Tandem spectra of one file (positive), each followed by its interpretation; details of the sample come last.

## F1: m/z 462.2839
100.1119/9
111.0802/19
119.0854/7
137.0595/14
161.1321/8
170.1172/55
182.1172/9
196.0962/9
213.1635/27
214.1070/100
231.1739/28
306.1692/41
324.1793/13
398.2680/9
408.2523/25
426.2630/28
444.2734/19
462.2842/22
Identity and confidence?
The ion is C26H40NO6+. Confidence 1.00. Elutes at 6.0 min.
Annotated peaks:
  462.2842 = C26H40NO6+ (precursor)
  444.2734 = C26H38NO5+ (loss of H2O)
  426.2630 = C26H36NO4+ (loss of 2 H2O)
  408.2523 = C26H34NO3+ (loss of 3 H2O)
  398.2680 = C25H36NO3+ (loss of CH2O2 + H2O)
  324.1793 = C17H26NO5+
  306.1692 = C17H24NO4+
  231.1739 = C16H23O+
  214.1070 = C10H16NO4+
  213.1635 = C16H21+
  196.0962 = C10H14NO3+
  182.1172 = C10H16NO2+
  170.1172 = C9H16NO2+
  161.1321 = C12H17+
  137.0595 = C8H9O2+
  119.0854 = C9H11+
  111.0802 = C7H11O+
  100.1119 = C6H14N+

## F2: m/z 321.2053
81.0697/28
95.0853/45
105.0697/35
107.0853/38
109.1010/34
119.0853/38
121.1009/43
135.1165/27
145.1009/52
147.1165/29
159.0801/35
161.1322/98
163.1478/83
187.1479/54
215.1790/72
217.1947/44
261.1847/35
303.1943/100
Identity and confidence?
The ion is C19H29O4+. Confidence 1.00. Elutes at 6.0 min.
Annotated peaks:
  303.1943 = C19H27O3+ (loss of H2O)
  261.1847 = C17H25O2+ (loss of C2H4O2)
  217.1947 = C16H25+
  215.1790 = C16H23+
  187.1479 = C14H19+
  163.1478 = C12H19+
  161.1322 = C12H17+
  159.0801 = C11H11O+
  147.1165 = C11H15+
  145.1009 = C11H13+
  135.1165 = C10H15+
  121.1009 = C9H13+
  119.0853 = C9H11+
  109.1010 = C8H13+
  107.0853 = C8H11+
  105.0697 = C8H9+
  95.0853 = C7H11+
  81.0697 = C6H9+

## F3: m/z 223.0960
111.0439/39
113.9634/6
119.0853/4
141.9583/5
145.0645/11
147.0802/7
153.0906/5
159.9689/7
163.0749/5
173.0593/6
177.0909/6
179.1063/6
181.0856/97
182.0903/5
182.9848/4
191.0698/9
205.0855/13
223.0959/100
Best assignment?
Ion C12H15O4+, likely [M+H]+ of C12H14O4; structure open. Confidence 0.89. Elutes at 6.0 min.
Annotated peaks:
  223.0959 = C12H15O4+ (precursor)
  205.0855 = C12H13O3+ (loss of H2O)
  191.0698 = C11H11O3+ (loss of CH4O)
  181.0856 = C10H13O3+ (loss of C2H2O)
  179.1063 = C11H15O2+ (loss of CO2)
  177.0909 = C11H13O2+ (loss of CH2O2)
  173.0593 = C11H9O2+ (loss of CH6O2)
  163.0749 = C10H11O2+ (loss of C2H4O2)
  153.0906 = C9H13O2+ (loss of C3H2O2)
  147.0802 = C10H11O+ (loss of C2H4O3)
  145.0645 = C10H9O+ (loss of C2H6O3)
  119.0853 = C9H11+
  111.0439 = C6H7O2+

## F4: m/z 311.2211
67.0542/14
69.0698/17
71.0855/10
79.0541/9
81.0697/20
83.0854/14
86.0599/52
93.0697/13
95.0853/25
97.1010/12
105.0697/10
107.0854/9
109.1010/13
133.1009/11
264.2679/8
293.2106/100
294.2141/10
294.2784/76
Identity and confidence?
The ion is C18H31O4+. Confidence 0.99. Elutes at 6.1 min.
Annotated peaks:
  293.2106 = C18H29O3+ (loss of H2O)
  133.1009 = C10H13+
  109.1010 = C8H13+
  107.0854 = C8H11+
  105.0697 = C8H9+
  97.1010 = C7H13+
  95.0853 = C7H11+
  93.0697 = C7H9+
  83.0854 = C6H11+
  81.0697 = C6H9+
  79.0541 = C6H7+
  71.0855 = C5H11+
  69.0698 = C5H9+
  67.0542 = C5H7+

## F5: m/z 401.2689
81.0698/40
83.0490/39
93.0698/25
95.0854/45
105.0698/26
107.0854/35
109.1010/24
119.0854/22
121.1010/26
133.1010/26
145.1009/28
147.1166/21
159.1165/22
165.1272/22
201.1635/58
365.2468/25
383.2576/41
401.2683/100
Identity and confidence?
The ion is C25H37O4+. Confidence 1.00. Elutes at 6.1 min.
Annotated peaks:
  401.2683 = C25H37O4+ (precursor)
  383.2576 = C25H35O3+ (loss of H2O)
  365.2468 = C25H33O2+ (loss of 2 H2O)
  201.1635 = C15H21+
  165.1272 = C11H17O+
  159.1165 = C12H15+
  147.1166 = C11H15+
  145.1009 = C11H13+
  133.1010 = C10H13+
  121.1010 = C9H13+
  119.0854 = C9H11+
  109.1010 = C8H13+
  107.0854 = C8H11+
  105.0698 = C8H9+
  95.0854 = C7H11+
  93.0698 = C7H9+
  83.0490 = C5H7O+
  81.0698 = C6H9+

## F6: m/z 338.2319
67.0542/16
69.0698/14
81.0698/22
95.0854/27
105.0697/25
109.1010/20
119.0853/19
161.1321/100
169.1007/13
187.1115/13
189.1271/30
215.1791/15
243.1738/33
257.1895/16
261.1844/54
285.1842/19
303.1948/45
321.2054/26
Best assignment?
Ion C19H32NO4+, likely [M+NH4]+ of C19H28O4; structure open. Confidence 0.99. Elutes at 6.1 min.
Annotated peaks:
  321.2054 = C19H29O4+ (loss of NH3)
  303.1948 = C19H27O3+ (loss of H2O + NH3)
  285.1842 = C19H25O2+ (loss of 2 H2O + NH3)
  261.1844 = C17H25O2+ (loss of C2H7NO2)
  257.1895 = C18H25O+ (loss of CH7NO3)
  243.1738 = C17H23O+ (loss of C2H9NO3)
  215.1791 = C16H23+
  189.1271 = C13H17O+
  169.1007 = C13H13+
  161.1321 = C12H17+
  119.0853 = C9H11+
  109.1010 = C8H13+
  105.0697 = C8H9+
  95.0854 = C7H11+
  81.0698 = C6H9+
  69.0698 = C5H9+
  67.0542 = C5H7+

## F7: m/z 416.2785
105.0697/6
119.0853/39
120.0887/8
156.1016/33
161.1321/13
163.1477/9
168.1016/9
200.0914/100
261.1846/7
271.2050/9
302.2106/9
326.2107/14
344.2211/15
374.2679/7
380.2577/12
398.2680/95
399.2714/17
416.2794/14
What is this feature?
Level 3: related to the [M+H]+ ion of a known compound, CCC(C)c1c(O)c(C(=O)C2C3C(C)CC(C)CC3C=CC2C2(C)OC2C)c(O)n1C, with -CH2 (-14.0157 Da). Formula C25H37NO4, [M+H]+. Probably one CH2 fewer (demethylated form or lower homolog); the site is not known. Treat the relationship as a lead only. Elutes at 6.1 min.
Annotated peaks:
  416.2794 = C25H38NO4+ (precursor)
  398.2680 = C25H36NO3+ (loss of H2O)
  380.2577 = C25H34NO2+ (loss of 2 H2O)
  374.2679 = C23H36NO3+ (loss of C2H2O)
  344.2211 = C21H30NO3+ (loss of C4H8O)
  326.2107 = C21H28NO2+ (loss of C4H10O2)
  302.2106 = C19H28NO2+
  261.1846 = C17H25O2+
  200.0914 = C9H14NO4+
  168.1016 = C9H14NO2+
  163.1477 = C12H19+
  161.1321 = C12H17+
  156.1016 = C8H14NO2+
  119.0853 = C9H11+
  105.0697 = C8H9+

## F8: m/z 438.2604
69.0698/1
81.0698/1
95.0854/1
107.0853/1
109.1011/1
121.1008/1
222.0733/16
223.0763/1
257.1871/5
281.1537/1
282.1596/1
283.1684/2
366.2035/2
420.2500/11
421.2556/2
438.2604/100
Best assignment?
Ion C25H37NNaO4+, likely [M+Na]+ of C25H37NO4; structure open. Confidence 0.97. Elutes at 6.1 min.
Candidates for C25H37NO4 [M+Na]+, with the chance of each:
  CC=C(C)C1C=CC2CC(C)CC(C)C2C1C(O)=C1C(=O)NC(CC(C)(C)O)C1=O 0.34
  CC1CC(C)C2C(C=CC(C3(C)OC3C)C2C(=O)C2=C(O)C(C(C)C)N(C)C2=O)C1 0.12
  something else 0.54
Annotated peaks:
  438.2604 = C25H37NNaO4+ (precursor)
  420.2500 = C25H35NNaO3+ (loss of H2O)
  366.2035 = C21H29NNaO3+ (loss of C4H8O)
  283.1684 = C19H23O2+
  281.1537 = C19H21O2+
  257.1871 = C16H26NaO+
  222.0733 = C9H13NNaO4+
  121.1008 = C9H13+
  109.1011 = C8H13+
  107.0853 = C8H11+
  95.0854 = C7H11+
  81.0698 = C6H9+
  69.0698 = C5H9+

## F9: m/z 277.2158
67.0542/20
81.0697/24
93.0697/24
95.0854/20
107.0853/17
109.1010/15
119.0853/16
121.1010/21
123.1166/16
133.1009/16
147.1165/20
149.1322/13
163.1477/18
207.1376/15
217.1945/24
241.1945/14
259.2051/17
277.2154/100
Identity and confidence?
The ion is C18H29O2+. Possibly formed in the source. Confidence 1.00. Elutes at 6.1 min.
Annotated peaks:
  277.2154 = C18H29O2+ (precursor)
  259.2051 = C18H27O+ (loss of H2O)
  241.1945 = C18H25+ (loss of 2 H2O)
  217.1945 = C16H25+ (loss of C2H4O2)
  207.1376 = C13H19O2+ (loss of C5H10)
  163.1477 = C12H19+
  149.1322 = C11H17+
  147.1165 = C11H15+
  133.1009 = C10H13+
  123.1166 = C9H15+
  121.1010 = C9H13+
  119.0853 = C9H11+
  109.1010 = C8H13+
  107.0853 = C8H11+
  95.0854 = C7H11+
  93.0697 = C7H9+
  81.0697 = C6H9+
  67.0542 = C5H7+

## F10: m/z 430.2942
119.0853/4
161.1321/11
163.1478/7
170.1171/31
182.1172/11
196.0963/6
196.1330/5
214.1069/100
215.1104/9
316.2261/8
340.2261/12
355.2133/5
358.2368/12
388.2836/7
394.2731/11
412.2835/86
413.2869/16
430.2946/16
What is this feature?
Level 2: C26H39NO4 | [M+H]+ | CCC(C)c1c(O)c(C(=O)C2C3C(C)CC(C)CC3C=CC2C2(C)OC2C)c(O)n1C. Elutes at 6.1 min.
Annotated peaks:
  430.2946 = C26H40NO4+ (precursor)
  412.2835 = C26H38NO3+ (loss of H2O)
  394.2731 = C26H36NO2+ (loss of 2 H2O)
  388.2836 = C24H38NO3+ (loss of C2H2O)
  358.2368 = C22H32NO3+ (piece *C1C=CC2CC(C)CC(C)C2C1C(=O)c1c(O)c(C(C)CC)n(C)c1O)
  340.2261 = C22H30NO2+ (loss of C4H10O2)
  316.2261 = C20H30NO2+
  214.1069 = C10H16NO4+
  196.1330 = C11H18NO2+
  196.0963 = C10H14NO3+ (piece *C(=O)c1c(O)c(C(C)CC)n(C)c1O)
  182.1172 = C10H16NO2+
  170.1171 = C9H16NO2+ (piece *c1c(O)c(C(C)CC)n(C)c1O)
  163.1478 = C12H19+
  161.1321 = C12H17+
  119.0853 = C9H11+

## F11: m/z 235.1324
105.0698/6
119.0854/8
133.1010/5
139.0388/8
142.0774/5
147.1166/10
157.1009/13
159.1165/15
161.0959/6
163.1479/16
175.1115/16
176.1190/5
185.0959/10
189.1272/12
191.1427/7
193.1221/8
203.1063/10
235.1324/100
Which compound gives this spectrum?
The ion is C14H19O3+. Confidence 0.99. Elutes at 6.1 min.
Annotated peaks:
  235.1324 = C14H19O3+ (precursor)
  203.1063 = C13H15O2+ (loss of CH4O)
  193.1221 = C12H17O2+ (loss of C2H2O)
  191.1427 = C13H19O+ (loss of CO2)
  189.1272 = C13H17O+ (loss of CH2O2)
  185.0959 = C13H13O+ (loss of CH6O2)
  176.1190 = C12H16O+•
  175.1115 = C12H15O+ (loss of C2H4O2)
  163.1479 = C12H19+ (loss of C2O3)
  161.0959 = C11H13O+ (loss of C3H6O2)
  159.1165 = C12H15+ (loss of C2H4O3)
  157.1009 = C12H13+ (loss of C2H6O3)
  147.1166 = C11H15+ (loss of C3H4O3)
  142.0774 = C11H10+•
  139.0388 = C7H7O3+ (loss of C7H12)
  133.1010 = C10H13+
  119.0854 = C9H11+
  105.0698 = C8H9+

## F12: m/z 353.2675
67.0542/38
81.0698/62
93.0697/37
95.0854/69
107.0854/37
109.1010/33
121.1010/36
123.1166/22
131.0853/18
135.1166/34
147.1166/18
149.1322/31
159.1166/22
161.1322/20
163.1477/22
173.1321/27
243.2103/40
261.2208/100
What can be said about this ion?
Lipid MG 18:3 (C21H36O4, [M+H]+); chains and positions are not fixed. Confidence 0.93. Elutes at 6.1 min.
Annotated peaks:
  261.2208 = C18H29O+ (loss of C3H8O3)
  243.2103 = C18H27+
  173.1321 = C13H17+
  163.1477 = C12H19+
  161.1322 = C12H17+
  159.1166 = C12H15+
  149.1322 = C11H17+
  147.1166 = C11H15+
  135.1166 = C10H15+
  131.0853 = C10H11+
  123.1166 = C9H15+
  121.1010 = C9H13+
  109.1010 = C8H13+
  107.0854 = C8H11+
  95.0854 = C7H11+
  93.0697 = C7H9+
  81.0698 = C6H9+
  67.0542 = C5H7+

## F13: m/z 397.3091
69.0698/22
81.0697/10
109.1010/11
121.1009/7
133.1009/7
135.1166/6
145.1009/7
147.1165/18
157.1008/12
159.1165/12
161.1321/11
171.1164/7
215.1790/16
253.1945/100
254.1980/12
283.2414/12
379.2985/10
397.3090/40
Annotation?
The ion is C27H41O2+. Confidence 1.00. Elutes at 6.1 min.
Annotated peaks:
  397.3090 = C27H41O2+ (precursor)
  379.2985 = C27H39O+ (loss of H2O)
  283.2414 = C21H31+
  253.1945 = C19H25+
  215.1790 = C16H23+
  171.1164 = C13H15+
  161.1321 = C12H17+
  159.1165 = C12H15+
  157.1008 = C12H13+
  147.1165 = C11H15+
  145.1009 = C11H13+
  135.1166 = C10H15+
  133.1009 = C10H13+
  121.1009 = C9H13+
  109.1010 = C8H13+
  81.0697 = C6H9+
  69.0698 = C5H9+

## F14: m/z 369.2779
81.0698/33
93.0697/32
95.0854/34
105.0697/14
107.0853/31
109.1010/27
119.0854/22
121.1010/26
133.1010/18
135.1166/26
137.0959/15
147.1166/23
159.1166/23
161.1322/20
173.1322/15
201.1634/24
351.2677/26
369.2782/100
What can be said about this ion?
The ion is C25H37O2+. Confidence 1.00. Elutes at 6.1 min.
Annotated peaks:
  369.2782 = C25H37O2+ (precursor)
  351.2677 = C25H35O+ (loss of H2O)
  201.1634 = C15H21+
  173.1322 = C13H17+
  161.1322 = C12H17+
  159.1166 = C12H15+
  147.1166 = C11H15+
  137.0959 = C9H13O+
  135.1166 = C10H15+
  133.1010 = C10H13+
  121.1010 = C9H13+
  119.0854 = C9H11+
  109.1010 = C8H13+
  107.0853 = C8H11+
  105.0697 = C8H9+
  95.0854 = C7H11+
  93.0697 = C7H9+
  81.0698 = C6H9+

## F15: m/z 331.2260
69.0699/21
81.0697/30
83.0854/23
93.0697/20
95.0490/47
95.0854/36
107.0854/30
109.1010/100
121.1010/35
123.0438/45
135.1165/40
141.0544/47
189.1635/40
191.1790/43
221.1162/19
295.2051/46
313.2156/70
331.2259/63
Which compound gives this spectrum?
Ion C21H31O3+, likely [M+H]+ of C21H30O3; structure open. Confidence 0.88. Elutes at 6.1 min.
Annotated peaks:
  331.2259 = C21H31O3+ (precursor)
  313.2156 = C21H29O2+ (loss of H2O)
  295.2051 = C21H27O+ (loss of 2 H2O)
  221.1162 = C13H17O3+
  191.1790 = C14H23+
  189.1635 = C14H21+
  141.0544 = C7H9O3+
  135.1165 = C10H15+
  123.0438 = C7H7O2+
  121.1010 = C9H13+
  109.1010 = C8H13+
  107.0854 = C8H11+
  95.0854 = C7H11+
  95.0490 = C6H7O+
  93.0697 = C7H9+
  83.0854 = C6H11+
  81.0697 = C6H9+
  69.0699 = C5H9+

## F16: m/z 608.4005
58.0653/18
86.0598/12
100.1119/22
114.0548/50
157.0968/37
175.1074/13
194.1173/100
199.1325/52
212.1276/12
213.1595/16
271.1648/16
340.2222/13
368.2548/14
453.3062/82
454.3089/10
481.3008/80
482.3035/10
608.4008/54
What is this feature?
Ion C31H54N5O7+, likely [M+H]+ of C31H53N5O7; structure open. Confidence 0.99. Elutes at 6.2 min.
Candidates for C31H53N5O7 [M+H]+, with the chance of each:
  CCC(C)C1NC(=O)C2CCCN2C(=O)C(C(C)CC)OC(=O)CCNC(=O)C(C)N(C)C(=O)C(C(C)CC)N(C)C1=O 0.07
  CCC(C)C1N=C(O)C2CCCN2C(=O)C(CC(C)C)OC(=O)CCN=C(O)C(C)N(C)C(=O)C(C(C)CC)N(C)C1=O 0.06
  something else 0.87
Annotated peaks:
  608.4008 = C31H54N5O7+ (precursor)
  481.3008 = C24H41N4O6+
  453.3062 = C23H41N4O5+
  340.2222 = C17H30N3O4+
  271.1648 = C13H23N2O4+
  213.1595 = C11H21N2O2+
  212.1276 = C11H18NO3+
  199.1325 = C11H19O3+
  194.1173 = C11H16NO2+
  175.1074 = C7H15N2O3+
  157.0968 = C7H13N2O2+
  114.0548 = C5H8NO2+
  100.1119 = C6H14N+
  86.0598 = C4H8NO+
  58.0653 = C3H8N+

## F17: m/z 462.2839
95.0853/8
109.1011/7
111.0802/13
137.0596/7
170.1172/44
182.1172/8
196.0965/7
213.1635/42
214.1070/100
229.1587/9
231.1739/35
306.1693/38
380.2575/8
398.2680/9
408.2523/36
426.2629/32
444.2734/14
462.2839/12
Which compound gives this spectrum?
The ion is C26H40NO6+. Confidence 1.00. Elutes at 6.2 min.
Annotated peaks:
  462.2839 = C26H40NO6+ (precursor)
  444.2734 = C26H38NO5+ (loss of H2O)
  426.2629 = C26H36NO4+ (loss of 2 H2O)
  408.2523 = C26H34NO3+ (loss of 3 H2O)
  398.2680 = C25H36NO3+ (loss of CH2O2 + H2O)
  380.2575 = C25H34NO2+ (loss of CH6O4)
  306.1693 = C17H24NO4+
  231.1739 = C16H23O+
  229.1587 = C16H21O+
  214.1070 = C10H16NO4+
  213.1635 = C16H21+
  196.0965 = C10H14NO3+
  182.1172 = C10H16NO2+
  170.1172 = C9H16NO2+
  137.0596 = C8H9O2+
  111.0802 = C7H11O+
  109.1011 = C8H13+
  95.0853 = C7H11+

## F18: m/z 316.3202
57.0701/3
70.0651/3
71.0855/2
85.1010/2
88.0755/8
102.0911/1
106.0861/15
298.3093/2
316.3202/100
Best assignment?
The ion is C19H42NO2+. Confidence 1.00. Elutes at 6.2 min.
Annotated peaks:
  316.3202 = C19H42NO2+ (precursor)
  298.3093 = C19H40NO+ (loss of H2O)
  85.1010 = C6H13+
  71.0855 = C5H11+
  57.0701 = C4H9+

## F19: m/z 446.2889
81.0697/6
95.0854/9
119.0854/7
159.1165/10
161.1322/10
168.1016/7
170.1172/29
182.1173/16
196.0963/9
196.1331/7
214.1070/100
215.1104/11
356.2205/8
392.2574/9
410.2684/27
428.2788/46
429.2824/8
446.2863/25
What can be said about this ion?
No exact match. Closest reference: a known compound, CCC(C)c1c(O)c(C(=O)C2C3C(C)CC(C)CC3C=CC2C2(C)OC2C)c(O)n1C ([M+H]+ 430.2952), shifted by +15.9949 (+O). Formula C26H39NO5, [M+H]+. Most simply an extra oxygen (hydroxylated or oxidized form), position undetermined. The link is tentative. Elutes at 6.2 min.
Annotated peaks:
  446.2863 = C26H40NO5+ (precursor)
  428.2788 = C26H38NO4+ (loss of H2O)
  410.2684 = C26H36NO3+ (loss of 2 H2O)
  356.2205 = C22H30NO3+ (loss of C4H10O2)
  214.1070 = C10H16NO4+
  196.1331 = C11H18NO2+
  196.0963 = C10H14NO3+
  182.1173 = C10H16NO2+
  170.1172 = C9H16NO2+
  168.1016 = C9H14NO2+
  161.1322 = C12H17+
  159.1165 = C12H15+
  119.0854 = C9H11+
  95.0854 = C7H11+
  81.0697 = C6H9+

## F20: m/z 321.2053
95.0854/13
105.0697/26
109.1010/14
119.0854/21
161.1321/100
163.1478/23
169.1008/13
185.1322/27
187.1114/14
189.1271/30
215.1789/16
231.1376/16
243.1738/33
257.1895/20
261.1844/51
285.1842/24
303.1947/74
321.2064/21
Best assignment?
The ion is C19H29O4+. Confidence 1.00. Elutes at 6.2 min.
Annotated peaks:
  321.2064 = C19H29O4+ (precursor)
  303.1947 = C19H27O3+ (loss of H2O)
  285.1842 = C19H25O2+ (loss of 2 H2O)
  261.1844 = C17H25O2+ (loss of C2H4O2)
  257.1895 = C18H25O+ (loss of CH2O2 + H2O)
  243.1738 = C17H23O+ (loss of C2H6O3)
  231.1376 = C15H19O2+ (loss of C4H10O2)
  215.1789 = C16H23+
  189.1271 = C13H17O+
  187.1114 = C13H15O+
  185.1322 = C14H17+
  169.1008 = C13H13+
  163.1478 = C12H19+
  161.1321 = C12H17+
  119.0854 = C9H11+
  109.1010 = C8H13+
  105.0697 = C8H9+
  95.0854 = C7H11+

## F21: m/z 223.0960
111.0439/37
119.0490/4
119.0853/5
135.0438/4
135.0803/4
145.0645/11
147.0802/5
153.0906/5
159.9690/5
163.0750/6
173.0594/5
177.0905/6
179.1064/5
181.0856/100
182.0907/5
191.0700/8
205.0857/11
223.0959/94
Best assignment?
The ion is C12H15O4+. Confidence 1.00. Elutes at 6.2 min.
Annotated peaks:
  223.0959 = C12H15O4+ (precursor)
  205.0857 = C12H13O3+ (loss of H2O)
  191.0700 = C11H11O3+ (loss of CH4O)
  181.0856 = C10H13O3+ (loss of C2H2O)
  179.1064 = C11H15O2+ (loss of CO2)
  177.0905 = C11H13O2+ (loss of CH2O2)
  173.0594 = C11H9O2+ (loss of CH6O2)
  163.0750 = C10H11O2+ (loss of C2H4O2)
  153.0906 = C9H13O2+ (loss of C3H2O2)
  147.0802 = C10H11O+ (loss of C2H4O3)
  145.0645 = C10H9O+ (loss of C2H6O3)
  135.0803 = C9H11O+ (loss of C3H4O3)
  135.0438 = C8H7O2+ (loss of C4H8O2)
  119.0853 = C9H11+
  119.0490 = C8H7O+
  111.0439 = C6H7O2+

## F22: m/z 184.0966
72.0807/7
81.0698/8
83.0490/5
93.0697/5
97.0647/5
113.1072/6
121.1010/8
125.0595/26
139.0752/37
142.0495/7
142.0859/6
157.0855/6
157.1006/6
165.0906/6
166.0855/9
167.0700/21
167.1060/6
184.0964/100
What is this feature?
Ion C9H14NO3+, likely [M+H]+ of C9H13NO3; structure open. Confidence 0.91. Elutes at 6.2 min.
Candidates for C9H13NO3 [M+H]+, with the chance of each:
  3-Aipta, CC(=O)C1=C(O)C(C(C)C)NC1=O 0.20
  something else 0.80
Annotated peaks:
  184.0964 = C9H14NO3+ (precursor)
  167.0700 = C9H11O3+ (loss of NH3)
  166.0855 = C9H12NO2+ (loss of H2O)
  157.0855 = C8H13O3+ (loss of HCN)
  142.0859 = C7H12NO2+ (loss of C2H2O)
  142.0495 = C6H8NO3+ (loss of C3H6)
  139.0752 = C8H11O2+ (loss of CH3NO)
  125.0595 = C7H9O2+ (loss of C2H5NO)
  97.0647 = C6H9O+ (loss of C3H5NO2)
  93.0697 = C7H9+ (loss of C2H5NO3)
  83.0490 = C5H7O+
  81.0698 = C6H9+
  72.0807 = C4H10N+

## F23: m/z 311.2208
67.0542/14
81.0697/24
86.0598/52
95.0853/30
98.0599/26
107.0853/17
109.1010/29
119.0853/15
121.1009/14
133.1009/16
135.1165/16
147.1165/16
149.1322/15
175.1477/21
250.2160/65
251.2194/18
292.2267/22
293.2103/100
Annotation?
The ion is C18H31O4+. Confidence 0.99. Elutes at 6.2 min.
Annotated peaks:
  293.2103 = C18H29O3+ (loss of H2O)
  175.1477 = C13H19+
  149.1322 = C11H17+
  147.1165 = C11H15+
  135.1165 = C10H15+
  133.1009 = C10H13+
  121.1009 = C9H13+
  119.0853 = C9H11+
  109.1010 = C8H13+
  107.0853 = C8H11+
  95.0853 = C7H11+
  81.0697 = C6H9+
  67.0542 = C5H7+

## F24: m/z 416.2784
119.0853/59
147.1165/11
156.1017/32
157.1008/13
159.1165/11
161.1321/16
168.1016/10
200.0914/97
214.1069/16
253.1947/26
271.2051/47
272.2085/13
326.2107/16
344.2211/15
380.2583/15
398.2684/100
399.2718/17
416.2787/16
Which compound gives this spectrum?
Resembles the [M+H]+ spectrum of a known compound (CCC(C)c1c(O)c(C(=O)C2C3C(C)CC(C)CC3C=CC2C2(C)OC2C)c(O)n1C, m/z 430.2952); the precursor differs by -CH2. Ion C25H38NO4+, neutral C25H37NO4. The formula is firmer than the structure. Elutes at 6.3 min.
Annotated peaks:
  416.2787 = C25H38NO4+ (precursor)
  398.2684 = C25H36NO3+ (loss of H2O)
  380.2583 = C25H34NO2+ (loss of 2 H2O)
  344.2211 = C21H30NO3+ (loss of C4H8O)
  326.2107 = C21H28NO2+ (loss of C4H10O2)
  214.1069 = C10H16NO4+
  200.0914 = C9H14NO4+
  168.1016 = C9H14NO2+
  161.1321 = C12H17+
  159.1165 = C12H15+
  157.1008 = C12H13+
  156.1017 = C8H14NO2+
  147.1165 = C11H15+
  119.0853 = C9H11+

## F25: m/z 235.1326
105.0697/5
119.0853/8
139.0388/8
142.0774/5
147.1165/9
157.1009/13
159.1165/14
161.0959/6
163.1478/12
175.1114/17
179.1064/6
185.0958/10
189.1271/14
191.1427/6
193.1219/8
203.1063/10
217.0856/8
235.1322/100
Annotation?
The ion is C14H19O3+. Likely class: Pyrans. Confidence 1.00. Elutes at 6.3 min.
Annotated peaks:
  235.1322 = C14H19O3+ (precursor)
  203.1063 = C13H15O2+ (loss of CH4O)
  193.1219 = C12H17O2+ (loss of C2H2O)
  191.1427 = C13H19O+ (loss of CO2)
  189.1271 = C13H17O+ (loss of CH2O2)
  185.0958 = C13H13O+ (loss of CH6O2)
  179.1064 = C11H15O2+ (loss of C3H4O)
  175.1114 = C12H15O+ (loss of C2H4O2)
  163.1478 = C12H19+ (loss of C2O3)
  161.0959 = C11H13O+ (loss of C3H6O2)
  159.1165 = C12H15+ (loss of C2H4O3)
  157.1009 = C12H13+ (loss of C2H6O3)
  147.1165 = C11H15+ (loss of C3H4O3)
  142.0774 = C11H10+•
  139.0388 = C7H7O3+ (loss of C7H12)
  119.0853 = C9H11+
  105.0697 = C8H9+

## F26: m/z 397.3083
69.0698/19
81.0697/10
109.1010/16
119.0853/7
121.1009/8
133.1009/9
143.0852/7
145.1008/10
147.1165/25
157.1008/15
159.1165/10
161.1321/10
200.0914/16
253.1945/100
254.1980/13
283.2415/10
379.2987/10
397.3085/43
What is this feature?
The ion is C27H41O2+. Confidence 1.00. Elutes at 6.3 min.
Annotated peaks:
  397.3085 = C27H41O2+ (precursor)
  379.2987 = C27H39O+ (loss of H2O)
  283.2415 = C21H31+
  253.1945 = C19H25+
  161.1321 = C12H17+
  159.1165 = C12H15+
  157.1008 = C12H13+
  147.1165 = C11H15+
  145.1008 = C11H13+
  143.0852 = C11H11+
  133.1009 = C10H13+
  121.1009 = C9H13+
  119.0853 = C9H11+
  109.1010 = C8H13+
  81.0697 = C6H9+
  69.0698 = C5H9+

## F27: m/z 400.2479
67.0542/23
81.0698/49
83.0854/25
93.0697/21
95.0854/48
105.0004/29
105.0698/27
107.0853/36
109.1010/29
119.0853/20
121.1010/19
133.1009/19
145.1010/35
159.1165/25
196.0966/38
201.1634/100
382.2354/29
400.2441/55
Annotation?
Level 3: C24H33NO4 | [M+H]+ | Altersetin or isomer | CC=CC=CC1C=CC2CC(C)CCC2C1(C)C(O)=C1C(=O)C(C(C)O)N=C1O Could also be CC=CC=CC1C=CC2CC(C)CCC2C1(C)C(=O)c1c(O)[nH]c(C(C)O)c1O. Elutes at 6.3 min.
Annotated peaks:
  400.2441 = C24H34NO4+ (precursor)
  201.1634 = C15H21+
  196.0966 = C10H14NO3+
  159.1165 = C12H15+
  145.1010 = C11H13+
  133.1009 = C10H13+
  121.1010 = C9H13+
  119.0853 = C9H11+
  109.1010 = C8H13+
  107.0853 = C8H11+
  105.0698 = C8H9+
  95.0854 = C7H11+
  93.0697 = C7H9+
  81.0698 = C6H9+

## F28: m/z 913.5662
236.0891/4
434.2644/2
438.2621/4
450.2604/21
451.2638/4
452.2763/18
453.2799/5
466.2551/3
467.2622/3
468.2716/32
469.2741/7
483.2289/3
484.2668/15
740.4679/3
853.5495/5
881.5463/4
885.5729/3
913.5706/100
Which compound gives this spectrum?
No annotation. Elutes at 6.3 min.

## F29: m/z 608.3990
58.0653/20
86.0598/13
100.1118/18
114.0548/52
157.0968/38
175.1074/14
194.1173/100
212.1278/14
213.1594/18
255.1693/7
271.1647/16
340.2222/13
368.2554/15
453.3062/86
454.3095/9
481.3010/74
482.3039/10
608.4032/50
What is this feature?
Ion C31H54N5O7+, likely [M+H]+ of C31H53N5O7; structure open. Likely class: Peptidomimetics. Confidence 1.00. Elutes at 6.3 min.
Candidates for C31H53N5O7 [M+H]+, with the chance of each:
  CCC(C)C1NC(=O)C2CCCN2C(=O)C(C(C)CC)OC(=O)CCNC(=O)C(C)N(C)C(=O)C(C(C)CC)N(C)C1=O 0.07
  CCC(C)C1N=C(O)C2CCCN2C(=O)C(CC(C)C)OC(=O)CCN=C(O)C(C)N(C)C(=O)C(C(C)CC)N(C)C1=O 0.06
  something else 0.87
Annotated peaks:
  608.4032 = C31H54N5O7+ (precursor)
  481.3010 = C24H41N4O6+
  453.3062 = C23H41N4O5+
  340.2222 = C17H30N3O4+
  271.1647 = C13H23N2O4+
  255.1693 = C13H23N2O3+
  213.1594 = C11H21N2O2+
  212.1278 = C11H18NO3+
  194.1173 = C11H16NO2+
  175.1074 = C7H15N2O3+
  157.0968 = C7H13N2O2+
  114.0548 = C5H8NO2+
  100.1118 = C6H14N+
  86.0598 = C4H8NO+
  58.0653 = C3H8N+

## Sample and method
Source: Alternaria
Acquired on: Q Exactive
Material: fungal culture extract
Method: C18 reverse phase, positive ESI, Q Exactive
Time: 3 weeks
Extract: ethyl acetate
Data set: Chemical and Genetic Fungal Diversity
